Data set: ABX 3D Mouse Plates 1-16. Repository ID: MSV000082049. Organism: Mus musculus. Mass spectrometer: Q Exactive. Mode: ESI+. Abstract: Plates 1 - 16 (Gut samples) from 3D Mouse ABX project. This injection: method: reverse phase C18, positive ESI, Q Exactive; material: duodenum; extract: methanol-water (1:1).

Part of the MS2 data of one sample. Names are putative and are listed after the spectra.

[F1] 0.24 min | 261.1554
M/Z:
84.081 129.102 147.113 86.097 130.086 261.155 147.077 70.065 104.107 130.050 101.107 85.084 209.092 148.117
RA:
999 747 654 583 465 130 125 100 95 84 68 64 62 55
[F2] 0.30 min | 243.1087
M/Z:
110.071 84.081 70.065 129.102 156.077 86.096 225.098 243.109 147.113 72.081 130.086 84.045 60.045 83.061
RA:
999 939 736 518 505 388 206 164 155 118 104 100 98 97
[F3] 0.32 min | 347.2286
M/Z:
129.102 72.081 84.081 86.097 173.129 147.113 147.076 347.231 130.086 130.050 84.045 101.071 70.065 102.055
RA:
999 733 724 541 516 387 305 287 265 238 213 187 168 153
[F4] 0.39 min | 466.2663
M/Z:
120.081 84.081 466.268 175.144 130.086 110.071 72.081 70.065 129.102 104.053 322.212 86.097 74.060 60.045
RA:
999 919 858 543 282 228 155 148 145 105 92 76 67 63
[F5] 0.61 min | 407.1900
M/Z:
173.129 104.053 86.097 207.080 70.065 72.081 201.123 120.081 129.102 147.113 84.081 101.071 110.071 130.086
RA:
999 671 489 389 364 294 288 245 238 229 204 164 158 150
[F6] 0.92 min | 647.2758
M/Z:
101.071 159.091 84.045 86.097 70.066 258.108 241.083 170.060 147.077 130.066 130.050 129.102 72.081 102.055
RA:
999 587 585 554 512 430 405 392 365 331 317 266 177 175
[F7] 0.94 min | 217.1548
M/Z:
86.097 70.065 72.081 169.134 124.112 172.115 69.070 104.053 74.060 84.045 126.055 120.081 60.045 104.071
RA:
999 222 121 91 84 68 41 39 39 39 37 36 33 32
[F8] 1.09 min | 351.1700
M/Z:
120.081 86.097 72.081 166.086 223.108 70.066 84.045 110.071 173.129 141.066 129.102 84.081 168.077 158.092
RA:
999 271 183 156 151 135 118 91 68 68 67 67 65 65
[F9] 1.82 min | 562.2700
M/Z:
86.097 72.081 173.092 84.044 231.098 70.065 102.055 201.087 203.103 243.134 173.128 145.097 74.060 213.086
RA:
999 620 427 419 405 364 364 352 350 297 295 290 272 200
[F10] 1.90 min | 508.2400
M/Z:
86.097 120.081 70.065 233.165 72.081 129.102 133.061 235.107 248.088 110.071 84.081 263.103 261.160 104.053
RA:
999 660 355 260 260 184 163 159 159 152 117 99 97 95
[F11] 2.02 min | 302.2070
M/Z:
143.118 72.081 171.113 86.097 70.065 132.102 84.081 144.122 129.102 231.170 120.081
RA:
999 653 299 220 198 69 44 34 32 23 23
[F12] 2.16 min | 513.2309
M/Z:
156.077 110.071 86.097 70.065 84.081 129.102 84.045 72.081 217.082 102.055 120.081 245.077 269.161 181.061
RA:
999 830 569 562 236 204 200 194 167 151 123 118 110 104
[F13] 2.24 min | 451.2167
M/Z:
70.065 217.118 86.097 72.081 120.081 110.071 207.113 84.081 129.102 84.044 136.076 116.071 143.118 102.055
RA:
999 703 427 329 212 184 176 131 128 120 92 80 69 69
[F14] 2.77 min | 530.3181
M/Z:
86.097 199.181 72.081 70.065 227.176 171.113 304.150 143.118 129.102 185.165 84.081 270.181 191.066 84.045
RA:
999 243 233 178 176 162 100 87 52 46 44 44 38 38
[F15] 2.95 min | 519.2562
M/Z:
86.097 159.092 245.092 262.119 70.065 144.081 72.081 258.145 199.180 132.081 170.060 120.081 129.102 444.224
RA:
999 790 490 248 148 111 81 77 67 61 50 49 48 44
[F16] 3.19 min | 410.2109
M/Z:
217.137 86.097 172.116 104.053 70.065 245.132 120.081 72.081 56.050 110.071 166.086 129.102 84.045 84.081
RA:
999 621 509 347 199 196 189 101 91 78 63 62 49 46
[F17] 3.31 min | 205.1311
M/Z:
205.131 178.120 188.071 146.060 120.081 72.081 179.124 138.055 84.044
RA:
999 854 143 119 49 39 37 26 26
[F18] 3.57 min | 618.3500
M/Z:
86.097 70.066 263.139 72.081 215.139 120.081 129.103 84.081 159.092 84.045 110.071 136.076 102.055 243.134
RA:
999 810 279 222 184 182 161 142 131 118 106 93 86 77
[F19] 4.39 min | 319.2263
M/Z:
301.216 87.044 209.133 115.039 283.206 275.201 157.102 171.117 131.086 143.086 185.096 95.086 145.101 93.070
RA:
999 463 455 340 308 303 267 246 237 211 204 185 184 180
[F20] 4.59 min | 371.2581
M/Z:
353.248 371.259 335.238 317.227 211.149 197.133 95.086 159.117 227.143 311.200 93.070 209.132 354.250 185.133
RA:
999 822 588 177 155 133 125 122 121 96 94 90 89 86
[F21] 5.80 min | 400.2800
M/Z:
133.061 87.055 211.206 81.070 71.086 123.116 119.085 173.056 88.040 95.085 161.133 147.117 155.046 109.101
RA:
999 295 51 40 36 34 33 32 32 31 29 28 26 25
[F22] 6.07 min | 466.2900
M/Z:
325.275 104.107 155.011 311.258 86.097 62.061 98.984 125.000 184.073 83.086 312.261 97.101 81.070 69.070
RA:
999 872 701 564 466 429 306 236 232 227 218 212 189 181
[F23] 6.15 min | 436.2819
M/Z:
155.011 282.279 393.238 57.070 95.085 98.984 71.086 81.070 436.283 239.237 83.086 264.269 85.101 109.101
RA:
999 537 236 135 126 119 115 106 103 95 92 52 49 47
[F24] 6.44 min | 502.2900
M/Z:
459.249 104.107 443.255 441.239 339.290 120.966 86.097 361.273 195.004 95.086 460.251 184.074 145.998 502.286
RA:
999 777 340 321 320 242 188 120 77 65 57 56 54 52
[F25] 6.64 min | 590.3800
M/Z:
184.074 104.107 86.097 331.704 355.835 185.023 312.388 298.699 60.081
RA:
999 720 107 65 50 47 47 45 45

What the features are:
F1 (261.1554): Ion C10H21N4O4+, likely [M+H]+ of C10H20N4O4; structure open. Class: Carboxylic acids and derivatives.
Ranked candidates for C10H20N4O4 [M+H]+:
- Asparaginyl-Lysine, NCCCCC(NC(=O)C(N)CC(N)=O)C(=O)O, p=0.26
- glycylglycyllysine, NCCCCC(NC(=O)CNC(=O)CN)C(=O)O, p=0.04
- not listed, p=0.70
Peaks:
- m/z 261.155 C10H21N4O4+ precursor
- m/z 147.113 C6H15N2O2+ (C4H6N2O2 lost)
- m/z 147.077 C5H11N2O3+ (C5H10N2O lost)
- m/z 130.086 C6H12NO2+ (C4H9N3O2 lost)
- m/z 130.050 C5H8NO3+ (C5H13N3O lost)
- m/z 104.107 C5H14NO+ (C5H7N3O3 lost)
- m/z 101.107 C5H13N2+ (C5H8N2O4 lost)
- m/z 86.097 C5H12N+ (C5H9N3O4 lost)
- m/z 84.081 C5H10N+ (C5H11N3O4 lost)
- m/z 70.065 C4H8N+ (C6H13N3O4 lost)
F2 (243.1087): Ion formula C9H15N4O4+; adduct and structure open. Class: Carboxylic acids and derivatives.
Peaks:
- m/z 243.109 C9H15N4O4+ precursor
- m/z 225.098 C9H13N4O3+ (H2O lost)
- m/z 156.077 C6H10N3O2+ (C3H5NO2 lost)
- m/z 147.113 C6H15N2O2+ (C3N2O2 lost)
- m/z 130.086 C6H12NO2+ (C3H3N3O2 lost)
- m/z 110.071 C5H8N3+ (C4H7NO4 lost)
- m/z 86.096 C5H12N+ (C4H3N3O4 lost)
- m/z 84.081 C5H10N+ (C4H5N3O4 lost)
- m/z 84.045 C4H6NO+ (C5H9N3O3 lost)
- m/z 83.061 C4H7N2+ (C5H8N2O4 lost)
- m/z 72.081 C4H10N+ (C5H5N3O4 lost)
- m/z 70.065 C4H8N+ (C5H7N3O4 lost)
- m/z 60.045 C2H6NO+ (C7H9N3O3 lost)
F3 (347.2286): Ion C15H31N4O5+, likely [M+H]+ of C15H30N4O5; structure open. Class: Polypeptides.
Peaks:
- m/z 347.231 C15H31N4O5+ precursor
- m/z 173.129 C8H17N2O2+ (C7H14N2O3 lost)
- m/z 147.113 C6H15N2O2+
- m/z 147.076 C5H11N2O3+
- m/z 130.086 C6H12NO2+
- m/z 130.050 C5H8NO3+
- m/z 102.055 C4H8NO2+
- m/z 101.071 C4H9N2O+
- m/z 86.097 C5H12N+
- m/z 84.081 C5H10N+
- m/z 84.045 C4H6NO+
- m/z 72.081 C4H10N+
- m/z 70.065 C4H8N+
F4 (466.2663): Ion C22H36N5O6+, likely [M+H]+ of C22H35N5O6; structure open. (p = 0.92).
Ranked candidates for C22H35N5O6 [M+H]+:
- CN(C)CCCCC(NC(=O)C(Cc1ccccc1)NC(=O)C(CO)NC(=O)CN)C(=O)O (in silico), p=0.22
- not listed, p=0.78
Peaks:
- m/z 466.268 C22H36N5O6+ precursor
- m/z 322.212 C17H28N3O3+ (C5H8N2O3 lost)
- m/z 175.144 C8H19N2O2+
- m/z 130.086 C6H12NO2+
- m/z 120.081 C8H10N+
- m/z 110.071 C5H8N3+
- m/z 86.097 C5H12N+
- m/z 84.081 C5H10N+
- m/z 74.060 C3H8NO+
- m/z 72.081 C4H10N+
- m/z 70.065 C4H8N+
- m/z 60.045 C2H6NO+
F5 (407.1900): Ion formula C17H28N4NaO6+; adduct and structure open. This ion alone may not settle the call.
Peaks:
- m/z 207.080 C15H11O+
- m/z 201.123 C9H17N2O3+
- m/z 173.129 C8H17N2O2+
- m/z 147.113 C6H15N2O2+
- m/z 130.086 C6H12NO2+
- m/z 120.081 C8H10N+
- m/z 110.071 C5H8N3+
- m/z 101.071 C4H9N2O+
- m/z 86.097 C5H12N+
- m/z 84.081 C5H10N+
- m/z 72.081 C4H10N+
- m/z 70.065 C4H8N+
F6 (647.2758): Ion C28H39N8O10+, likely [M+H]+ of C28H38N8O10; structure open. Class: Polypeptides.
Peaks:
- m/z 258.108 C10H16N3O5+
- m/z 170.060 C11H8NO+
- m/z 159.091 C10H11N2+
- m/z 147.077 C5H11N2O3+
- m/z 130.066 C9H8N+
- m/z 130.050 C5H8NO3+
- m/z 102.055 C4H8NO2+
- m/z 101.071 C4H9N2O+
- m/z 86.097 C5H12N+
- m/z 84.045 C4H6NO+
- m/z 72.081 C4H10N+
- m/z 70.066 C4H8N+
F7 (217.1548): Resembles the [M+H]+ spectrum of Leucylvaline (CC(C)CC(N)C(=O)NC(C(=O)O)C(C)C, m/z 231.1703); the precursor differs by -CH2. (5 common, 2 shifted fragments) Ion C10H21N2O3+, neutral C10H20N2O3. The link is tentative.
Peaks:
- m/z 104.071 C4H10NO2+ (C6H11NO lost)
- m/z 86.097 C5H12N+ (C5H9NO3 lost)
- m/z 74.060 C3H8NO+ (C7H13NO2 lost)
- m/z 72.081 C4H10N+ (C6H11NO3 lost)
- m/z 70.065 C4H8N+ (C6H13NO3 lost)
- m/z 69.070 C5H9+ (C5H12N2O3 lost)
- m/z 60.045 C2H6NO+ (C8H15NO2 lost)
F8 (351.1700): Formula C21H22N2O3 ([M+H]+), rings plus double bonds: 12. No structure assigned.
Peaks:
- m/z 223.108 C11H15N2O3+ (C10H8 lost)
- m/z 166.086 C9H12NO2+ (C12H11NO lost)
- m/z 141.066 C6H9N2O2+
- m/z 120.081 C8H10N+
- m/z 86.097 C5H12N+
- m/z 84.081 C5H10N+
- m/z 84.045 C4H6NO+
- m/z 72.081 C4H10N+
- m/z 70.066 C4H8N+
F9 (562.2700): Ion C23H40N5O11+, likely [M+H]+ of C23H39N5O11; structure open. (p = 0.95).
Peaks:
- m/z 243.134 C11H19N2O4+
- m/z 231.098 C9H15N2O5+
- m/z 213.086 C9H13N2O4+
- m/z 203.103 C8H15N2O4+
- m/z 201.087 C8H13N2O4+
- m/z 173.128 C8H17N2O2+
- m/z 173.092 C7H13N2O3+
- m/z 145.097 C6H13N2O2+
- m/z 102.055 C4H8NO2+
- m/z 86.097 C5H12N+
- m/z 84.044 C4H6NO+
- m/z 74.060 C3H8NO+
- m/z 72.081 C4H10N+
- m/z 70.065 C4H8N+
F10 (508.2400): Ion C23H34N5O8+, likely [M+H]+ of C23H33N5O8; structure open. Class: Polypeptides. (p = 0.99).
Ranked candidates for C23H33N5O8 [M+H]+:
- CC(C)CC(N)C(=O)NC(Cc1ccccc1)C(=O)NC(CC(=O)O)C(=O)NC(CC(N)=O)C(=O)O (in silico), p=0.11
- not listed, p=0.89
Peaks:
- m/z 263.103 C13H15N2O4+
- m/z 261.160 C15H21N2O2+
- m/z 248.088 C8H14N3O6+
- m/z 235.107 C12H15N2O3+
- m/z 233.165 C14H21N2O+
- m/z 133.061 C4H9N2O3+
- m/z 120.081 C8H10N+
- m/z 110.071 C5H8N3+
- m/z 86.097 C5H12N+
- m/z 84.081 C5H10N+
- m/z 72.081 C4H10N+
- m/z 70.065 C4H8N+
F11 (302.2070): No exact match. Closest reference: H-Leu-Ile-OH, CCC(C)C(NC(=O)C(N)CC(C)C)C(=O)O ([M+H]+ 245.1860), shifted by +57.0215 (+C2H3NO). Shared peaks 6, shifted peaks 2. That gives C14H27N3O4 ([M+H]+). The scaffold is a hypothesis.
Peaks:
- m/z 143.118 C7H15N2O+ (C7H13NO3 lost)
- m/z 132.102 C6H14NO2+ (C8H14N2O2 lost)
- m/z 120.081 C8H10N+ (C6H18N2O4 lost)
- m/z 86.097 C5H12N+
- m/z 84.081 C5H10N+
- m/z 72.081 C4H10N+
- m/z 70.065 C4H8N+
F12 (513.2309): Ion C21H33N6O9+, likely [M+H]+ of C21H32N6O9; structure open. Class: Polypeptides. (p = 0.90).
Ranked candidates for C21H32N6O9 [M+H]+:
- CC(C)CC(NC(=O)C(CCC(=O)O)NC(=O)C(N)CC(=O)O)C(=O)NC(Cc1cnc[nH]1)C(=O)O (in silico), p=0.07
- CCC(C)C(NC(=O)C(CCC(=O)O)NC(=O)C(N)CC(=O)O)C(=O)NC(Cc1cnc[nH]1)C(=O)O (in silico), p=0.05
- not listed, p=0.88
Peaks:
- m/z 245.077 C9H13N2O6+
- m/z 217.082 C8H13N2O5+
- m/z 181.061 C8H9N2O3+
- m/z 156.077 C6H10N3O2+
- m/z 120.081 C8H10N+
- m/z 110.071 C5H8N3+
- m/z 102.055 C4H8NO2+
- m/z 86.097 C5H12N+
- m/z 84.081 C5H10N+
- m/z 84.045 C4H6NO+
- m/z 72.081 C4H10N+
- m/z 70.065 C4H8N+
F13 (451.2167): Ion formula C19H32N4NaO7+; adduct and structure open. This ion alone may not settle the call. (p = 0.93).
Peaks:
- m/z 217.118 C9H17N2O4+
- m/z 207.113 C11H15N2O2+
- m/z 143.118 C7H15N2O+
- m/z 136.076 C8H10NO+
- m/z 120.081 C8H10N+
- m/z 116.071 C5H10NO2+
- m/z 110.071 C5H8N3+
- m/z 102.055 C4H8NO2+
- m/z 86.097 C5H12N+
- m/z 84.081 C5H10N+
- m/z 84.044 C4H6NO+
- m/z 72.081 C4H10N+
- m/z 70.065 C4H8N+
F14 (530.3181): Ion C24H44N5O8+, likely [M+H]+ of C24H43N5O8; structure open.
Peaks:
- m/z 304.150 C12H22N3O6+
- m/z 270.181 C13H24N3O3+
- m/z 227.176 C12H23N2O2+
- m/z 199.181 C11H23N2O+
- m/z 185.165 C10H21N2O+
- m/z 171.113 C8H15N2O2+
- m/z 143.118 C7H15N2O+
- m/z 86.097 C5H12N+
- m/z 84.081 C5H10N+
- m/z 72.081 C4H10N+
- m/z 70.065 C4H8N+
F15 (519.2562): Ion C24H35N6O7+, likely [M+H]+ of C24H34N6O7; structure open. Class: Polypeptides.
Ranked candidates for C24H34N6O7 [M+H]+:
- CC(C)CC(NC(=O)C(CO)NC(=O)CN)C(=O)NC(Cc1c[nH]c2ccccc12)C(=O)NCC(=O)O (in silico), p=0.17
- not listed, p=0.83
Peaks:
- m/z 444.224 C22H30N5O5+ (C2H5NO2 lost)
- m/z 262.119 C13H16N3O3+
- m/z 258.145 C11H20N3O4+
- m/z 245.092 C13H13N2O3+
- m/z 199.180 C11H23N2O+
- m/z 170.060 C11H8NO+
- m/z 159.092 C10H11N2+
- m/z 144.081 C10H10N+
- m/z 132.081 C9H10N+
- m/z 120.081 C8H10N+
- m/z 86.097 C5H12N+
- m/z 72.081 C4H10N+
- m/z 70.065 C4H8N+
F16 (410.2109): Ion C20H32N3O4S+, likely [M+H]+ of C20H31N3O4S; structure open. Class: Polypeptides. (p = 1.00).
Ranked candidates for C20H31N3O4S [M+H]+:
- Met-Ile-Phe, CCC(C)C(NC(=O)C(N)CCSC)C(=O)NC(Cc1ccccc1)C(=O)O, p=0.45
- Met-Leu-Phe acetate salt, CSCCC(N)C(=O)NC(CC(C)C)C(=O)NC(Cc1ccccc1)C(=O)O, p=0.20
- not listed, p=0.35
Peaks:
- m/z 217.137 C10H21N2OS+ (C10H11NO3 lost)
- m/z 172.116 C9H18NS+
- m/z 166.086 C9H12NO2+
- m/z 120.081 C8H10N+
- m/z 110.071 C5H8N3+
- m/z 104.053 C4H10NS+
- m/z 86.097 C5H12N+
- m/z 84.081 C5H10N+
- m/z 84.045 C4H6NO+
- m/z 72.081 C4H10N+
- m/z 70.065 C4H8N+
- m/z 56.050 C3H6N+
F17 (205.1311): Ion formula C10H18N2NaO+; adduct and structure open. (p = 0.94).
Peaks:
- m/z 205.131 C10H18N2NaO+ precursor
- m/z 178.120 C9H17NNaO+ (HCN lost)
- m/z 120.081 C8H10N+ (C2H8NNaO lost)
- m/z 72.081 C4H10N+ (C6H8NNaO lost)
F18 (618.3500): Ion formula C31H48N5O8+; adduct and structure open. Class: Polypeptides. (p = 0.97).
Peaks:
- m/z 263.139 C14H19N2O3+
- m/z 243.134 C11H19N2O4+
- m/z 215.139 C10H19N2O3+
- m/z 159.092 C10H11N2+
- m/z 136.076 C8H10NO+
- m/z 120.081 C8H10N+
- m/z 110.071 C5H8N3+
- m/z 102.055 C4H8NO2+
- m/z 86.097 C5H12N+
- m/z 84.081 C5H10N+
- m/z 84.045 C4H6NO+
- m/z 72.081 C4H10N+
- m/z 70.066 C4H8N+
F19 (319.2263): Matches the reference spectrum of PGB1. Formula C20H32O4, ion [M+H-H2O]+, structure CCCCCC(O)C=CC1=C(CCCCCCC(=O)O)C(=O)CC1. Compound class: Fatty Acyls.
Peaks:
- m/z 301.216 C20H29O2+ (H2O lost)
- m/z 283.206 C20H27O+ (2 H2O lost)
- m/z 275.201 C18H27O2+ (C2H4O lost)
- m/z 171.117 C13H15+ (C7H16O3 lost)
- m/z 157.102 C12H13+ (C8H18O3 lost)
- m/z 145.101 C11H13+ (C9H18O3 lost)
- m/z 143.086 C11H11+ (C9H20O3 lost)
- m/z 131.086 C10H11+ (C10H20O3 lost)
- m/z 115.039 C5H7O3+
- m/z 95.086 C7H11+
- m/z 93.070 C7H9+
- m/z 87.044 C4H7O2+ (piece *CCCC(=O)O)
F20 (371.2581): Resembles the [M+H-H2O]+ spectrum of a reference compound (CC(CCC(=O)O)C1CCC2C3CC(=O)C4CC(O)CCC4(C)C3CCC12C, m/z 373.2737); the precursor differs by -H2. (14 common, 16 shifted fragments) That gives C24H35O3+. The link is tentative.
Peaks:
- m/z 371.259 C24H35O3+ precursor
- m/z 353.248 C24H33O2+ (H2O lost)
- m/z 335.238 C24H31O+ (2 H2O lost)
- m/z 317.227 C24H29+ (3 H2O lost)
- m/z 227.143 C16H19O+ (C8H16O2 lost)
- m/z 211.149 C16H19+ (C8H16O3 lost)
- m/z 209.132 C16H17+ (C8H18O3 lost)
- m/z 197.133 C15H17+ (C9H18O3 lost)
- m/z 185.133 C14H17+ (C10H18O3 lost)
- m/z 159.117 C12H15+
- m/z 95.086 C7H11+
- m/z 93.070 C7H9+
F21 (400.2800): Ion C20H38N3O5+, likely [M+H]+ of C20H37N3O5; structure open. Class: Carboxylic acids and derivatives. (p = 0.94).
Ranked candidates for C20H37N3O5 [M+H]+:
- CCCCCCCCCCCCCC(=O)NCC(=O)NC(CC(N)=O)C(=O)O, p=0.44
- CCCCCCCCCCCCCC(=O)NC(CC(N)=O)C(=O)NCC(=O)O (in silico), p=0.06
- not listed, p=0.50
Peaks:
- m/z 211.206 C14H27O+ (C6H11N3O4 lost)
- m/z 133.061 C4H9N2O3+
- m/z 87.055 C3H7N2O+
- m/z 81.070 C6H9+
F22 (466.2900): Ion formula C22H45NO7P+; adduct and structure open. Class: Glycerophospholipids.
Peaks:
- m/z 325.275 C20H37O3+ (C2H8NO4P lost)
- m/z 311.258 C19H35O3+ (C3H10NO4P lost)
- m/z 184.073 C5H15NO4P+
- m/z 155.011 C3H8O5P+
- m/z 125.000 C2H6O4P+
- m/z 104.107 C5H14NO+
- m/z 98.984 H4O4P+
- m/z 97.101 C7H13+
- m/z 86.097 C5H12N+
- m/z 83.086 C6H11+
- m/z 81.070 C6H9+
- m/z 69.070 C5H9+
- m/z 62.061 C2H8NO+
F23 (436.2819): Ion formula C21H43NO6P+; adduct and structure open. Class: Glycerophospholipids.
Peaks:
- m/z 436.283 C21H43NO6P+ precursor
- m/z 282.279 C18H36NO+ (C3H7O5P lost)
- m/z 264.269 C18H34N+ (C3H9O6P lost)
- m/z 239.237 C16H31O+ (C5H12NO5P lost)
- m/z 155.011 C3H8O5P+
- m/z 109.101 C8H13+
- m/z 98.984 H4O4P+
- m/z 95.085 C7H11+
- m/z 85.101 C6H13+
- m/z 83.086 C6H11+
- m/z 81.070 C6H9+
- m/z 71.086 C5H11+
- m/z 57.070 C4H9+
F24 (502.2900): Ion formula C23H46NNaO7P+; adduct and structure open. Class: Glycerophospholipids. (p = 0.99).
Peaks:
- m/z 502.286 C23H46NNaO7P+ precursor
- m/z 459.249 C21H41NaO7P+ (C2H5N lost)
- m/z 441.239 C21H39NaO6P+ (C2H7NO lost)
- m/z 361.273 C21H38NaO3+ (C2H8NO4P lost)
- m/z 339.290 C21H39O3+ (C2H7NNaO4P lost)
- m/z 195.004 C3H9NaO6P+
- m/z 145.998 C2H6NNaO3P+
- m/z 104.107 C5H14NO+
- m/z 95.086 C7H11+
- m/z 86.097 C5H12N+
F25 (590.3800): Ion C30H57NO8P+, likely [M+H]+ of C30H56NO8P; structure open. Class: Glycerophospholipids. (p = 0.95).
Ranked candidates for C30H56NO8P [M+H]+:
- CCCCCc1oc(CCCCCCCCCCC(=O)OCC(O)COP(=O)([O-])OCC[N+](C)(C)C)c(C)c1C (in silico), p=0.14
- CCCCCc1oc(CCCCCCCCCCC(=O)OC(CO)COP(=O)([O-])OCC[N+](C)(C)C)c(C)c1C (in silico), p=0.06
- not listed, p=0.80
Peaks:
- m/z 184.074 C5H15NO4P+
- m/z 104.107 C5H14NO+
- m/z 86.097 C5H12N+
- m/z 60.081 C3H10N+
